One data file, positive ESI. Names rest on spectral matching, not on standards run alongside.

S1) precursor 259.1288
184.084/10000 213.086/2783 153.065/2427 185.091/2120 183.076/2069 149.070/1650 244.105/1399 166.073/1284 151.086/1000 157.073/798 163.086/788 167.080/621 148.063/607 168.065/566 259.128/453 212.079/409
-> Ion C11H19N2O5+, likely [M+H]+ of C11H18N2O5; structure open. (p = 0.95). tR 0.8 min.
Assigned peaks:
  149.070: C8H9N2O+
  151.086: C8H11N2O+
  153.065: C7H9N2O2+
  163.086: C9H11N2O+
  166.073: C8H10N2O2+•
  167.080: C8H11N2O2+
  168.065: C8H10NO3+
  183.076: C8H11N2O3+
  184.084: C8H12N2O3+•
  185.091: C8H13N2O3+
  213.086: C9H13N2O4+
  244.105: C10H16N2O5+•
  259.128: C11H19N2O5+ (precursor)

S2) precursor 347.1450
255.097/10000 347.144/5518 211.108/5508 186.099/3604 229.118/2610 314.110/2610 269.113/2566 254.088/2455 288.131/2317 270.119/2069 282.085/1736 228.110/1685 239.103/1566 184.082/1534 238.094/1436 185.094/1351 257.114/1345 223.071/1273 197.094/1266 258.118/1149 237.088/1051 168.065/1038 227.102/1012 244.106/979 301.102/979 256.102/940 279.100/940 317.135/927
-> Ion C14H23N2O8+, likely [M+H]+ of C14H22N2O8; structure open. Class: Carboxylic acids and derivatives. (p = 0.97). tR 0.9 min.
Assigned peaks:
  168.065: C8H10NO3+
  211.108: C10H15N2O3+
  227.102: C10H15N2O4+
  228.110: C10H16N2O4+•
  229.118: C10H17N2O4+
  238.094: C11H14N2O4+•
  239.103: C11H15N2O4+
  254.088: C11H14N2O5+•
  255.097: C11H15N2O5+
  258.118: C8H20NO8+
  269.113: C12H17N2O5+
  270.119: C12H18N2O5+•
  288.131: C12H20N2O6+•
  301.102: C12H17N2O7+
  314.110: C13H18N2O7+•
  347.144: C14H23N2O8+ (precursor)

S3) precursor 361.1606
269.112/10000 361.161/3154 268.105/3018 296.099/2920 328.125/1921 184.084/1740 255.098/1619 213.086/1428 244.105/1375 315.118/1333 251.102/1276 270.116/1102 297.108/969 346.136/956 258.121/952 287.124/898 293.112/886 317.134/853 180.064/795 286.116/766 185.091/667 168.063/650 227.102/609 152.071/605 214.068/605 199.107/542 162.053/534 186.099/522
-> Ion C15H25N2O8+, likely [M+H]+ of C15H24N2O8; structure open. Class: Carboxylic acids and derivatives. (p = 0.94). tR 1.0 min.
Assigned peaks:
  152.071: C8H10NO2+
  162.053: C9H8NO2+
  180.064: C9H10NO3+
  184.084: C8H12N2O3+•
  185.091: C8H13N2O3+
  199.107: C9H15N2O3+
  213.086: C9H13N2O4+
  227.102: C10H15N2O4+
  244.105: C10H16N2O5+•
  251.102: C12H15N2O4+
  255.098: C11H15N2O5+
  268.105: C12H16N2O5+•
  269.112: C12H17N2O5+
  287.124: C12H19N2O6+
  293.112: C14H17N2O5+
  296.099: C13H16N2O6+•
  297.108: C13H17N2O6+
  315.118: C13H19N2O7+
  317.134: C13H21N2O7+
  328.125: C14H20N2O7+•
  361.161: C15H25N2O8+ (precursor)

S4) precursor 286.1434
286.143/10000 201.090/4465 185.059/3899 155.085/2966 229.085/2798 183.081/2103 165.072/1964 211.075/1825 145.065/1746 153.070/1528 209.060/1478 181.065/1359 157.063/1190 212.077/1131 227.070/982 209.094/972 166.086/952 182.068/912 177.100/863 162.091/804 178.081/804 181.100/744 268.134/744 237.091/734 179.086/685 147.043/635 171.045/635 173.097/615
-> Ion C17H20NO3+, likely [M+H]+ of C17H19NO3; structure open. Class: Morphinans. (p = 0.95). tR 1.3 min.
Candidates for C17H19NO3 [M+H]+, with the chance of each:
  CN1CCC23C4C5=CC1C2C=CC(O)C3OC4=C(O)C=C5, p=30%
  CC1C2C=CC(O)C3Oc4c(O)ccc5c4C23CC5N1C, p=9%
  other, p=61%
Assigned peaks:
  147.043: C9H7O2+
  153.070: C12H9+
  155.085: C12H11+
  162.091: C10H12NO+
  166.086: C9H12NO2+
  179.086: C14H11+
  181.065: C13H9O+
  181.100: C14H13+
  185.059: C12H9O2+
  201.090: C13H13O2+
  209.060: C14H9O2+
  209.094: C15H13O+
  211.075: C14H11O2+
  227.070: C14H11O3+
  229.085: C14H13O3+
  237.091: C16H13O2+
  286.143: C17H20NO3+ (precursor)

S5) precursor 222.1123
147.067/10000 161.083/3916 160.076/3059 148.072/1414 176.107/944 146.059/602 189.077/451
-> Ion C12H16NO3+, likely [M+H]+ of C12H15NO3; structure open. (p = 0.90). tR 1.8 min.
Assigned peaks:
  146.059: C9H8NO+
  147.067: C9H9NO+•
  160.076: C10H10NO+
  161.083: C10H11NO+•
  176.107: C11H14NO+

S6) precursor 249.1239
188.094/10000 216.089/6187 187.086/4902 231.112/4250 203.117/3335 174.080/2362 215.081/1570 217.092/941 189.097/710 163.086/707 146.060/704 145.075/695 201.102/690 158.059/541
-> Ion C13H17N2O3+, likely [M+H]+ of C13H16N2O3; structure open. (p = 0.98). tR 2.1 min.
Candidates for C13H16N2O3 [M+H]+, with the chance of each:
  Cc1c(CO)c2c(n1C)C(=O)C=C(N(C)C)C2=O, p=18%
  other, p=82%
Assigned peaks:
  145.075: C9H9N2+
  146.060: C9H8NO+
  158.059: C10H8NO+
  163.086: C9H11N2O+
  187.086: C11H11N2O+
  188.094: C11H12N2O+•
  201.102: C12H13N2O+
  203.117: C12H15N2O+
  215.081: C12H11N2O2+
  216.089: C12H12N2O2+•
  231.112: C13H15N2O2+

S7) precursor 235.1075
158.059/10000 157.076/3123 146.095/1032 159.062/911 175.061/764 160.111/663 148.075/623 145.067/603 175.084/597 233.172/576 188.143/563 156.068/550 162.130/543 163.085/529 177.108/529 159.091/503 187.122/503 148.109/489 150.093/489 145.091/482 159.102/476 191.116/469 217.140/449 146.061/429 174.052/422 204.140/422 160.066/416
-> The ion is C12H15N2O3+. (p = 0.99). tR 2.1 min.
Assigned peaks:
  148.075: C9H10NO+
  157.076: C10H9N2+
  158.059: C10H8NO+
  159.091: C10H11N2+
  160.111: C11H14N+
  191.116: C11H15N2O+

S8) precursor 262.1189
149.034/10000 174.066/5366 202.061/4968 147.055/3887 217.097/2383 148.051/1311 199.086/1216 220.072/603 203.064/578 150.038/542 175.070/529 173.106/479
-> C13H15N3O3, seen as [M+H]+. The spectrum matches Imazapyr, CC(C)C1(C)N=C(c2ncccc2C(=O)O)NC1=O (MSI level 2). tR 3.1 min.
Assigned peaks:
  147.055: C8H7N2O+
  148.051: C9H8O2+•
  149.034: C7H5N2O2+
  173.106: C11H13N2+
  174.066: C9H8N3O+
  199.086: C12H11N2O+
  202.061: C10H8N3O2+
  217.097: C12H13N2O2+
  220.072: C10H10N3O3+

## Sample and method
Source: Synechococcus sp.
Mass spectrometer: maXis
Method: positive mode, MS2, maXis
Extract: PPL solid phase extract in 50% methanol
Material: seawater DOM plus 5 ug algae extract (low algae proportion)
Title: DOM LCMS Interlab Ring Trial - Lab 10
MassIVE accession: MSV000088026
